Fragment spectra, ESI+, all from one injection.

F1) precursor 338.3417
95.086;14 (C7H11+)
97.101;22 (C7H13+)
109.101;13 (C8H13+)
111.117;15 (C8H15+)
114.091;15 (C6H12NO+)
121.101;10 (C9H13+)
123.117;9 (C9H15+)
128.107;12 (C7H14NO+)
135.117;17 (C10H15+)
149.133;14 (C11H17+)
163.148;10 (C12H19+)
303.305;40 (C22H39+ loss of H2O + NH3)
321.315;39 (C22H41O+ loss of NH3)
338.342;100 (C22H44NO+ (precursor))
Assignment: C22H44NO+; most likely C22H43NO as [M+H]+. No structure assigned. Class: Fatty Acyls. tR 2081 s.

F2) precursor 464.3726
100.112;18
115.077;12
118.866;11
118.871;11
149.023;100 (C8H5O3+)
155.893;12
171.138;15 (C10H19O2+)
190.992;12
197.798;12
236.995;13
299.144;13
441.754;13
Assignment: Ion formula C28H50NO4+; adduct and structure open. Class: Benzene and substituted derivatives. tR 2111 s.

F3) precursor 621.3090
147.117;4 (C11H15+)
159.080;3 (C11H11O+)
213.163;3 (C16H21+)
215.143;11 (C15H19O+)
223.052;12 (C11H12O3P+)
243.174;4 (C17H23O+)
271.206;19 (C19H27O+)
279.114;18 (C15H20O3P+)
335.177;12 (C19H28O3P+)
377.091;5 (C15H23O7P2+)
433.154;29 (C19H31O7P2+)
453.122;14 (C21H27O7P2+)
509.185;26 (C25H35O7P2+)
621.310;100 (C33H51O7P2+ (precursor))
Assignment: C33H51O7P2+; most likely C33H50O7P2 as [M+H]+. No structure assigned. Class: Benzene and substituted derivatives. tR 2127 s.
Candidates for C33H50O7P2 [M+H]+, with the chance of each: CC(C)(C)c1ccc(OP2OCC3(CO2)COP(=O)(Oc2ccc(C(C)(C)C)cc2C(C)(C)C)OC3)c(C(C)(C)C)c1: 30%; CC(C)(C)c1ccc(OP2(=O)OCC3(CO2)COP(=O)(c2ccc(C(C)(C)C)cc2C(C)(C)C)OC3)c(C(C)(C)C)c1 (in silico): 4%; not listed: 66%

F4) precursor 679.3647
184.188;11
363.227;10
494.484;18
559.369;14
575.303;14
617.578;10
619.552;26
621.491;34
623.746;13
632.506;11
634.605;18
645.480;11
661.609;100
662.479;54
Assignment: No annotation. tR 2198 s.

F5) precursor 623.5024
91.054;78 (C7H7+)
93.070;56 (C7H9+)
95.086;100 (C7H11+)
105.070;56 (C8H9+)
107.086;32 (C8H11+)
109.101;65 (C8H13+)
117.070;50 (C9H9+)
119.086;58 (C9H11+)
123.117;27 (C9H15+)
129.070;25 (C10H9+)
131.086;71 (C10H11+)
133.101;27 (C10H13+)
145.101;42 (C11H13+)
623.503;72 (C41H67O4+ (precursor))
Assignment: C41H67O4+; most likely C41H68O5 as [M+H-H2O]+. No structure assigned. Class: Glycerolipids. tR 2310 s.

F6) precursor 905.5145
203.052;3
265.008;5 (C6H11NaO8P+)
283.019;100 (C6H13NaO9P+)
415.222;2
623.503;15
645.484;19
663.496;3
Assignment: Lipid PI 38:6 (C47H79O13P, [M+Na]+); chains and positions are not fixed. tR 2353 s.

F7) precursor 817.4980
176.992;4 (C3H7NaO5P+)
184.073;5
195.003;100 (C3H9NaO6P+)
623.503;15
645.484;34
663.495;3
817.495;3 (C44H75NaO10P+ (precursor))
Assignment: Ion formula probably C44H75NaO10P+. tR 2417 s.

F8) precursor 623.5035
91.054;60 (C7H7+)
93.070;51 (C7H9+)
95.086;87 (C7H11+)
105.070;48 (C8H9+)
107.086;29 (C8H11+)
109.101;54 (C8H13+)
117.070;46 (C9H9+)
119.086;52 (C9H11+)
131.086;58 (C10H11+)
133.101;28 (C10H13+)
145.101;37 (C11H13+)
159.117;23 (C12H15+)
313.274;22 (C19H37O3+)
623.503;100 (C41H67O4+ (precursor))
Assignment: C41H67O4+; most likely C41H68O5 as [M+H-H2O]+. No structure assigned. Class: Glycerolipids. tR 2440 s.

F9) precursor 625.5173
91.054;31 (C7H7+)
93.070;29 (C7H9+)
95.086;60 (C7H11+)
105.070;30 (C8H9+)
107.086;25 (C8H11+)
109.101;37 (C8H13+)
119.086;38 (C9H11+)
121.101;36 (C9H13+)
131.086;21 (C10H11+)
133.101;26 (C10H13+)
135.117;25 (C10H15+)
203.180;21 (C15H23+)
339.290;100 (C21H39O3+)
625.518;58 (C41H69O4+ (precursor))
Assignment: C41H69O4+; most likely C41H70O5 as [M+H-H2O]+. No structure assigned. Class: Glycerolipids. tR 2480 s.

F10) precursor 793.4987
176.992;4
195.003;100 (C3H9NaO6P+)
313.274;9 (C19H37O3+)
549.487;2
576.506;3
599.503;10
621.485;26
639.496;2
793.491;2 (C42H75NaO10P+ (precursor))
Assignment: C42H75NaO10P+; most likely C42H75O10P as [M+Na]+. No structure assigned. Class: Glycerophospholipids. tR 2499 s.

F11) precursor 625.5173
91.054;51 (C7H7+)
93.070;39 (C7H9+)
95.086;91 (C7H11+)
105.070;33 (C8H9+)
107.086;26 (C8H11+)
109.101;56 (C8H13+)
117.070;27 (C9H9+)
119.085;45 (C9H11+)
121.101;32 (C9H13+)
131.085;49 (C10H11+)
133.101;32 (C10H13+)
145.101;31 (C11H13+)
339.289;45 (C21H39O3+)
625.518;100 (C41H69O4+ (precursor))
Assignment: C41H69O4+; most likely C41H70O5 as [M+H-H2O]+. No structure assigned. tR 2547 s.

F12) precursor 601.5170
91.054;16 (C7H7+)
93.070;39 (C7H9+)
95.086;94 (C7H11+)
97.101;21 (C7H13+)
105.070;13 (C8H9+)
107.086;33 (C8H11+)
109.101;64 (C8H13+)
121.101;40 (C9H13+)
123.117;36 (C9H15+)
135.117;28 (C10H15+)
137.133;16 (C10H17+)
149.133;18 (C11H17+)
163.148;23 (C12H19+)
601.518;100 (C39H69O4+ (precursor))
Assignment: C39H69O4+; most likely C39H70O5 as [M+H-H2O]+. No structure assigned. Class: Glycerolipids. tR 2579 s.

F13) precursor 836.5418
91.054;38 (C7H7+)
93.070;32 (C7H9+)
95.086;60 (C7H11+)
105.070;32 (C8H9+)
109.101;30 (C8H13+)
117.070;30 (C9H9+)
119.086;23 (C9H11+)
120.966;50
131.085;35 (C10H11+)
145.101;22 (C11H13+)
184.073;100 (C5H15NO4P+)
207.998;86
341.305;43 (C21H41O3+)
651.533;21
Assignment: Lipid PS 40:6 (C46H78NO10P, [M+H]+); chains and positions are not fixed. tR 2652 s.

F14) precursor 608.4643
104.107;49 (C5H14NO+)
184.073;100 (C5H15NO4P+)
258.110;3
425.400;2
590.454;10 (C32H65NO6P+ loss of H2O)
608.465;18 (C32H67NO7P+ (precursor))
Assignment: LPC 24:0, C32H66NO7P, [M+H]+; lysophosphatidylcholine by its class-specific fragments. tR 2662 s.

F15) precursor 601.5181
93.070;29 (C7H9+)
95.086;61 (C7H11+)
97.101;18 (C7H13+)
107.086;24 (C8H11+)
109.101;43 (C8H13+)
119.086;10 (C9H11+)
121.101;31 (C9H13+)
123.117;22 (C9H15+)
135.117;21 (C10H15+)
137.133;11 (C10H17+)
149.133;11 (C11H17+)
163.148;16 (C12H19+)
313.274;14 (C19H37O3+)
601.519;100 (C39H69O4+ (precursor))
Assignment: C39H69O4+; most likely C39H70O5 as [M+H-H2O]+. No structure assigned. tR 2706 s.

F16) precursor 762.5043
91.054;9 (C7H7+)
93.070;9 (C7H9+)
95.086;10 (C7H11+)
105.070;6 (C8H9+)
117.070;6 (C9H9+)
119.085;7 (C9H11+)
121.101;10 (C9H13+)
131.085;8 (C10H11+)
135.117;8 (C10H15+)
184.073;100 (C5H15NO4P+)
185.077;5
237.221;9 (C16H29O+)
311.258;8 (C19H35O3+)
621.487;65 (C41H65O4+)
Assignment: Ion formula C43H73NO8P+; adduct and structure open. Class: Glycerophospholipids. tR 2806 s.

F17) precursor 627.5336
91.054;27 (C7H7+)
93.070;18 (C7H9+)
95.086;43 (C7H11+)
97.101;14 (C7H13+)
105.070;22 (C8H9+)
109.101;26 (C8H13+)
119.086;27 (C9H11+)
123.117;12 (C9H15+)
131.086;12 (C10H11+)
133.101;21 (C10H13+)
203.179;23 (C15H23+)
341.305;100 (C21H41O3+)
395.315;11 (C24H43O4+)
627.534;29 (C41H71O4+ (precursor))
Assignment: C41H71O4+; most likely C41H72O5 as [M+H-H2O]+. No structure assigned. Class: Glycerolipids. tR 2861 s.

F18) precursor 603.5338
93.070;21 (C7H9+)
95.086;93 (C7H11+)
97.101;40 (C7H13+)
107.086;20 (C8H11+)
109.101;67 (C8H13+)
111.117;23 (C8H15+)
121.101;49 (C9H13+)
123.117;35 (C9H15+)
135.117;43 (C10H15+)
137.133;14 (C10H17+)
149.132;25 (C11H17+)
247.242;12 (C18H31+)
265.252;31 (C18H33O+)
603.534;100 (C39H71O4+ (precursor))
Assignment: C39H71O4+; most likely C39H72O5 as [M+H-H2O]+. No structure assigned. Class: Glycerolipids. tR 2865 s.

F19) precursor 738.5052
91.054;40 (C7H7+)
93.070;29 (C7H9+)
95.086;46 (C7H11+)
105.070;29 (C8H9+)
107.086;24 (C8H11+)
109.101;23 (C8H13+)
119.086;40 (C9H11+)
121.101;44 (C9H13+)
133.101;28 (C10H13+)
135.117;35 (C10H15+)
184.073;30 (C5H15NO4P+)
203.179;21 (C15H23+)
311.258;100 (C19H35O3+)
597.487;22 (C39H65O4+)
Assignment: Ion formula C41H73NO8P+; adduct and structure open. Class: Glycerophospholipids. tR 2876 s.

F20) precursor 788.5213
91.054;11 (C7H7+)
93.070;12 (C7H9+)
95.086;16 (C7H11+)
105.070;9 (C8H9+)
107.086;8 (C8H11+)
109.101;10 (C8H13+)
119.085;11 (C9H11+)
131.085;11 (C10H11+)
133.101;9 (C10H13+)
184.073;72 (C5H15NO4P+)
263.237;9 (C18H31O+)
337.273;9 (C21H37O3+)
603.533;11 (C39H71O4+)
647.503;100 (C43H67O4+)
Assignment: Ion formula C45H75NO8P+; adduct and structure open. Class: Glycerophospholipids. tR 2898 s.

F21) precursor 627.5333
91.054;27 (C7H7+)
93.070;15 (C7H9+)
95.086;45 (C7H11+)
97.101;14 (C7H13+)
105.070;22 (C8H9+)
109.101;23 (C8H13+)
119.085;27 (C9H11+)
121.101;10 (C9H13+)
123.117;13 (C9H15+)
133.101;21 (C10H13+)
203.179;20 (C15H23+)
341.305;100 (C21H41O3+)
395.315;11 (C24H43O4+)
627.534;33 (C41H71O4+ (precursor))
Assignment: C41H71O4+; most likely C41H72O5 as [M+H-H2O]+. No structure assigned. Class: Glycerolipids. tR 2924 s.

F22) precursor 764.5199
91.054;14 (C7H7+)
93.070;11 (C7H9+)
95.086;19 (C7H11+)
105.070;10 (C8H9+)
107.086;7 (C8H11+)
109.101;10 (C8H13+)
119.086;13 (C9H11+)
121.101;8 (C9H13+)
125.000;6 (C2H6O4P+)
133.101;11 (C10H13+)
147.117;6 (C11H15+)
184.073;100 (C5H15NO4P+)
203.179;6 (C15H23+)
337.273;20 (C21H37O3+)
Assignment: Ion formula C43H75NO8P+; adduct and structure open. Class: Glycerophospholipids. tR 2961 s.

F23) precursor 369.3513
95.086;7 (C7H11+)
109.101;9 (C8H13+)
135.117;13 (C10H15+)
147.117;17 (C11H15+)
149.133;7 (C11H17+)
161.133;18 (C12H17+)
175.148;9 (C13H19+)
189.164;6 (C14H21+)
215.179;6 (C16H23+)
243.211;8 (C18H27+)
257.227;6 (C19H29+)
259.242;7 (C19H31+)
287.274;6 (C21H35+ loss of C6H10)
369.352;100 (C27H45+ (precursor))
Assignment: Ion formula C27H45+; adduct and structure open. tR 2962 s.

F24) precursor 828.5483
146.982;39 (C2H5NaO4P+)
184.073;7
305.981;9
441.237;2
513.237;4 (C27H39NaO6P+)
623.503;19
645.485;100
769.477;13 (C43H71NaO8P+ loss of C3H9N)
828.547;2 (C46H80NNaO8P+ (precursor))
Assignment: C46H80NNaO8P+; most likely C46H80NO8P as [M+Na]+. No structure assigned. Class: Glycerophospholipids. tR 3043 s.

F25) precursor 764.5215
91.054;8 (C7H7+)
93.070;7 (C7H9+)
95.086;13 (C7H11+)
105.070;7 (C8H9+)
109.101;9 (C8H13+)
117.070;6 (C9H9+)
119.085;7 (C9H11+)
131.085;8 (C10H11+)
145.101;5 (C11H13+)
184.073;50 (C5H15NO4P+)
239.237;6 (C16H31O+)
313.274;10 (C19H37O3+)
354.279;5 (C24H36NO+)
623.503;100 (C41H67O4+)
Assignment: Ion formula C43H75NO8P+; adduct and structure open. Class: Glycerophospholipids. tR 3098 s.

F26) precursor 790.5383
91.054;9 (C7H7+)
93.070;9 (C7H9+)
95.086;13 (C7H11+)
105.070;7 (C8H9+)
109.101;7 (C8H13+)
117.070;6 (C9H9+)
119.086;7 (C9H11+)
121.101;9 (C9H13+)
131.085;7 (C10H11+)
135.117;8 (C10H15+)
184.073;13 (C5H15NO4P+)
265.253;12 (C18H33O+)
339.289;9 (C21H39O3+)
649.518;100 (C43H69O4+)
Assignment: Ion formula C45H77NO8P+; adduct and structure open. Class: Glycerophospholipids. tR 3114 s.

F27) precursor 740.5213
91.054;9 (C7H7+)
95.086;18 (C7H11+)
105.070;8 (C8H9+)
109.101;11 (C8H13+)
119.086;13 (C9H11+)
123.117;7 (C9H15+)
133.101;11 (C10H13+)
184.073;10 (C5H15NO4P+)
203.179;16 (C15H23+)
239.237;9 (C16H31O+)
313.274;100 (C19H37O3+)
330.279;9 (C22H36NO+)
367.284;8 (C22H39O4+)
599.503;81 (C39H67O4+)
Assignment: Ion formula C41H75NO8P+; adduct and structure open. Class: Glycerophospholipids. tR 3115 s.

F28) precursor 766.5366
91.054;14 (C7H7+)
93.070;13 (C7H9+)
95.086;27 (C7H11+)
105.070;15 (C8H9+)
109.101;18 (C8H13+)
119.086;21 (C9H11+)
121.101;17 (C9H13+)
133.101;14 (C10H13+)
135.117;14 (C10H15+)
184.073;21 (C5H15NO4P+)
203.179;16 (C15H23+)
265.253;15 (C18H33O+)
339.290;94 (C21H39O3+)
625.518;100 (C41H69O4+)
Assignment: Ion formula C43H77NO8P+; adduct and structure open. Class: Glycerophospholipids. tR 3152 s.

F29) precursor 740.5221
91.054;9 (C7H7+)
93.070;6 (C7H9+)
95.086;16 (C7H11+)
105.070;7 (C8H9+)
109.101;10 (C8H13+)
119.086;12 (C9H11+)
133.101;9 (C10H13+)
184.073;10 (C5H15NO4P+)
203.179;16 (C15H23+)
239.237;8 (C16H31O+)
313.274;100 (C19H37O3+)
330.279;9 (C22H36NO+)
367.284;8 (C22H39O4+)
599.502;95 (C39H67O4+)
Assignment: Ion formula C41H75NO8P+; adduct and structure open. Class: Glycerophospholipids. tR 3174 s.

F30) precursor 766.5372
91.054;9 (C7H7+)
93.070;8 (C7H9+)
95.086;14 (C7H11+)
105.070;7 (C8H9+)
109.101;9 (C8H13+)
119.086;11 (C9H11+)
121.101;9 (C9H13+)
133.101;8 (C10H13+)
135.117;7 (C10H15+)
184.073;38 (C5H15NO4P+)
203.179;11 (C15H23+)
265.253;8 (C18H33O+)
339.290;60 (C21H39O3+)
625.518;100 (C41H69O4+)
Assignment: Ion formula C43H77NO8P+; adduct and structure open. Class: Glycerophospholipids. tR 3215 s.

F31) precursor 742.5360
93.070;4
95.086;10 (C7H11+)
97.101;3
107.086;3
109.101;6 (C8H13+)
121.101;5 (C9H13+)
123.117;3
135.117;4
146.982;7
184.073;100 (C5H15NO4P+)
265.253;3
313.274;5 (C19H37O3+)
537.486;3
601.518;61 (C39H69O4+)
Assignment: Ion formula C41H77NO8P+; adduct and structure open. Class: Glycerophospholipids. tR 3248 s.

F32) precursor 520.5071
95.086;3
109.101;2
121.101;2
252.268;14 (C17H34N+)
253.272;8
256.263;3
264.269;100 (C18H34N+)
265.272;62
282.279;22 (C18H36NO+)
283.282;11
Assignment: Lipid: Cer 18:1;O2/16:0 (C34H67NO3, [M+H-H2O]+). tR 3272 s.

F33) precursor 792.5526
91.054;11 (C7H7+)
93.070;9 (C7H9+)
95.086;16 (C7H11+)
97.101;6 (C7H13+)
105.070;8 (C8H9+)
109.101;10 (C8H13+)
117.070;8 (C9H9+)
119.085;10 (C9H11+)
131.085;11 (C10H11+)
145.101;6 (C11H13+)
184.073;38 (C5H15NO4P+)
341.305;11 (C21H41O3+)
354.279;6 (C24H36NO+)
651.534;100 (C43H71O4+)
Assignment: Ion formula C45H79NO8P+; adduct and structure open. Class: Glycerophospholipids. tR 3314 s.

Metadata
Sample origin: Mus musculus
Acquired on: LTQ Orbitrap Velos Pro
Study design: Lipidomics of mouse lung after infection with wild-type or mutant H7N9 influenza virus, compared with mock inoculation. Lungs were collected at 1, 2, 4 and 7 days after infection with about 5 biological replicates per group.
Material: lung
Method: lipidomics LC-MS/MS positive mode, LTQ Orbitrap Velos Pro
Treatment: mock inoculation (PBS)
Time: 1 days
Project: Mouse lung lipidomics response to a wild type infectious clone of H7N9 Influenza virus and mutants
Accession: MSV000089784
